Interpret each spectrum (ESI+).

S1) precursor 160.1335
m/z 160.133 (I 100) [precursor], m/z 101.060 (I 36) [C5H9O2+ loss of C3H9N], m/z 114.055 (I 15), m/z 114.092 (I 5) [C6H12NO+ loss of C2H6O], m/z 96.081 (I 3) [C6H10N+ loss of C2H8O2], m/z 83.050 (I 3) [C5H7O+ loss of C3H11NO], m/z 100.076 (I 2) [C5H10NO+ loss of C3H8O], m/z 113.964 (I 2), m/z 142.086 (I 2), m/z 128.019 (I 2)
Call: The ion is C8H18NO2+. Confidence 0.99. RT = 21 s

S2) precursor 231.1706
m/z 214.144 (I 100) [C11H20NO3+ loss of NH3], m/z 86.097 (I 35) [C5H12N+], m/z 231.170 (I 33) [precursor], m/z 100.076 (I 33) [C5H10NO+], m/z 168.138 (I 29) [C10H18NO+ loss of CH5NO2], m/z 132.102 (I 14) [C6H14NO2+ loss of C5H9NO], m/z 167.045 (I 11), m/z 118.087 (I 8) [C5H12NO2+], m/z 84.081 (I 6) [C5H10N+], m/z 116.071 (I 5) [C5H10NO2+], m/z 126.092 (I 4) [C7H12NO+], m/z 114.092 (I 4) [C6H12NO+]
Call: C11H23N2O3+; most likely C11H22N2O3 as [M+H]+. No structure assigned. Class: Carboxylic acids and derivatives. Confidence 0.98. RT = 22 s.
Possible structures for C11H22N2O3 [M+H]+ (probability): 0.39 2-(5-aminopentanoylamino)-4-methylpentanoic acid, CC(C)CC(NC(=O)CCCCN)C(=O)O; 0.61 something else

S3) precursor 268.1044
m/z 152.057 (I 100) [C5H6N5O+], m/z 136.062 (I 29) [C5H6N5+], m/z 222.080 (I 24), m/z 133.032 (I 13), m/z 174.076 (I 8) [C7H12NO4+ loss of C3H2N4], m/z 118.050 (I 4) [C4H8NO3+]
Call: C10H14N5O4+; most likely C10H13N5O4 as [M+H]+. No structure assigned. Confidence 0.99. RT = 22 s.
Possible structures for C10H13N5O4 [M+H]+ (probability): 0.21 2'-Deoxyguanosine, N=c1nc(O)c2ncn(C3CC(O)C(CO)O3)c2[nH]1; 0.04 O=c1[nH]c(NC2CC(O)C(CO)O2)nc2nc[nH]c12; 0.03 Oxetanocin G, N=c1nc(O)c2ncn(C3OC(CO)C3CO)c2[nH]1; 0.72 something else

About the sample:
Source: Mus musculus
Acquired on: Q Exactive
Material: feces
Extract: methanol-water (4:1)
Time: day 8
Diet phase: returned to normal diet
Health: healthy
Treatment: iron-deficient diet
Method: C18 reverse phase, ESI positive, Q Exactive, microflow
Study: 09182020 Mouse diet study microflow
Tags: feeding study, iron overload, iron deficiency, metals, iron
MassIVE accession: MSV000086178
